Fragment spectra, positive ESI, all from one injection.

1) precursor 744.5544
81.0698 : 3
86.0963 : 3
95.0855 : 2
124.9998 : 2
146.9816 : 42
184.0731 : 100 (C5H15NO4P+)
185.0763 : 15
465.2371 : 2
599.5029 : 7 (C39H67O4+)
621.4841 : 25 (C34H70O7P+)
-> C41H79NO8P+; most likely C41H78NO8P as [M+H]+. No structure assigned. Likely class: Glycerophospholipids. Estimated probability 0.97. Eluted at 23.4 min.

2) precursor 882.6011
86.0962 : 5 (C5H12N+)
87.0999 : 1
124.9993 : 3
166.9987 : 1
184.0731 : 100 (C5H15NO4P+)
185.0765 : 10
237.0010 : 1
283.0193 : 16
601.5209 : 2
623.5049 : 1
-> Lipid: PC 44:10 (C52H84NO8P, [M+H]+). Eluted at 23.4 min.

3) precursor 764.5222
81.0698 : 4
86.0963 : 4
93.0699 : 2
95.0854 : 4 (C7H11+)
119.0855 : 3
124.9996 : 2
184.0730 : 100 (C5H15NO4P+)
203.1791 : 3
337.2735 : 16 (C21H37O3+)
623.5016 : 22 (C41H67O4+)
-> Ion formula C43H75NO8P+; adduct and structure open. Likely class: Glycerophospholipids. Estimated probability 1.00. Eluted at 23.4 min.

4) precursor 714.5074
81.0697 : 7 (C6H9+)
86.0964 : 6 (C5H12N+)
95.0856 : 8 (C7H11+)
109.1012 : 5 (C8H13+)
123.1171 : 7 (C9H15+)
135.1165 : 5 (C10H15+)
184.0732 : 91 (C5H15NO4P+)
237.2208 : 4 (C16H29O+)
263.2369 : 5 (C18H31O+)
573.4875 : 100 (C37H65O4+)
-> Ion formula C39H73NO8P+; adduct and structure open. Likely class: Glycerophospholipids. Estimated probability 1.00. Eluted at 23.5 min.

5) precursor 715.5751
86.0963 : 4
124.9996 : 1
184.0731 : 100 (C5H15NO4P+)
185.0764 : 25
186.0777 : 11
-> Fragments are those of a sphingomyelin. Mass fits SM 35:2;O2, C40H79N2O6P, as [M+H]+. Only the total of carbons and double bonds is known. Eluted at 23.5 min.

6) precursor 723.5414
86.0963 : 18 (C5H12N+)
146.9814 : 14 (C2H5NaO4P+)
184.0729 : 36
206.0543 : 6 (C5H14NNaO4P+)
284.2670 : 4
454.9343 : 4
500.2976 : 5
540.4755 : 100
664.4685 : 35
723.5382 : 13 (C39H77N2NaO6P+ (precursor))
-> [M+Na]+ of SM 34:2;O2, C39H77N2O6P. Estimated probability 0.95. Eluted at 23.5 min.

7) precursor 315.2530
55.0177 : 22 (C3H3O+)
57.0697 : 28 (C4H9+)
71.0853 : 27 (C5H11+)
81.0696 : 30 (C6H9+)
91.0539 : 33 (C7H7+)
92.0573 : 26
121.1008 : 63 (C9H13+)
139.1113 : 100 (C9H15O+)
185.1165 : 41 (C10H17O3+)
203.1273 : 48 (C10H19O4+)
-> C18H35O4+; most likely C18H34O4 as [M+H]+. No structure assigned. Estimated probability 1.00. Eluted at 23.6 min.
Chance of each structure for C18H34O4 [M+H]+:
- Dibutyl sebacate, CCCCOC(=O)CCCCCCCCC(=O)OCCCC 0.30
- 10-octoxy-10-oxodecanoic acid, CCCCCCCCOC(=O)CCCCCCCCC(=O)O 0.05
- 10-(2-ethylhexoxy)-10-oxodecanoic acid, CCCCC(CC)COC(=O)CCCCCCCCC(=O)O 0.03
- other 0.62

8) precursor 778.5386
86.0963 : 25 (C5H12N+)
95.0854 : 3
146.9816 : 81 (C2H5NaO4P+)
164.9922 : 3
184.0731 : 11
463.2221 : 2 (C23H37NaO6P+)
573.4872 : 26 (C37H65O4+)
595.4691 : 100
719.4607 : 29 (C39H69NaO8P+ (loss of C3H9N))
778.5344 : 19 (C42H78NNaO8P+ (precursor))
-> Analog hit: PC 34:1 | [M+Na]+ | delta -4.0313 | -H4. Ion C42H78NNaO8P+, neutral C42H78NO8P. Suggests four fewer hydrogens (two more double bonds or rings). Eluted at 23.6 min.

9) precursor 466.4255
83.0488 : 2
88.0387 : 3
96.9823 : 2
102.0909 : 12 (C5H12NO+)
126.0907 : 18 (C7H12NO+)
144.1012 : 41 (C7H14NO2+)
311.2937 : 11 (C20H39O2+)
328.3197 : 3
368.3517 : 100 (C23H46NO2+ (loss of C6H10O))
466.4254 : 12 (C29H56NO3+ (precursor))
-> Best ion formula, uncertain: C29H56NO3+. Estimated probability 0.64. Eluted at 23.6 min.
Chance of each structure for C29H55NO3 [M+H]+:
- CCCCCCCCCCCCCCCCCC(=O)OCCN1C(C)(C)CC(=O)CC1(C)C (in silico) 0.14
- other 0.86

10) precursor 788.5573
81.0699 : 8 (C6H9+)
95.0855 : 12 (C7H11+)
97.1012 : 8 (C7H13+)
109.1012 : 9 (C8H13+)
184.0732 : 100 (C5H15NO4P+)
266.2842 : 6 (C18H36N+)
267.2680 : 7 (C18H35O+)
292.2634 : 38 (C19H34NO+)
310.2741 : 26 (C19H36NO2+)
490.0452 : 10
-> [M+H]+ of PC O-38:8, C46H78NO7P (rule-based lipid annotation). Eluted at 23.6 min.

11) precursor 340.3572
57.0698 : 14 (C4H9+)
69.0698 : 8 (C5H9+)
83.0855 : 10 (C6H11+)
88.0755 : 9 (C4H10NO+)
97.1008 : 6 (C7H13+)
102.0911 : 15 (C5H12NO+)
109.1012 : 5 (C8H13+)
111.1168 : 4 (C8H15+)
290.3451 : 5
340.3568 : 100 (C22H46NO+ (precursor))
-> Ion formula C22H46NO+; adduct and structure open. Likely class: Fatty Acyls. Estimated probability 0.98. Eluted at 23.6 min.
Chance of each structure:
- Docosanamide, CCCCCCCCCCCCCCCCCCCCCC(N)=O as [M+H]+ 0.26
- docos-13-en-2-one, CCCCCCCCC=CCCCCCCCCCCC(C)=O as [M+NH4]+ 0.08
- other 0.66

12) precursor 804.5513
81.0698 : 3
86.0964 : 25 (C5H12N+)
95.0856 : 3
146.9817 : 75 (C2H5NaO4P+)
184.0733 : 25
465.2376 : 5
599.5033 : 23 (C39H67O4+)
621.4854 : 100
745.4771 : 28 (C41H71NaO8P+ (loss of C3H9N))
804.5508 : 18 (C44H80NNaO8P+ (precursor))
-> C44H80NNaO8P+; most likely C44H80NO8P as [M+Na]+. No structure assigned. Likely class: Glycerophospholipids. Estimated probability 0.92. Eluted at 23.6 min.

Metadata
Organism or sample type: Homo sapiens
Instrument: Orbitrap Eclipse
Material: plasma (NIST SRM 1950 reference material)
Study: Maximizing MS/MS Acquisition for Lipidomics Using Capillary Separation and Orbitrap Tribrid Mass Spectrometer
Keywords: lipidomics, nanoLC, tribrid instrument
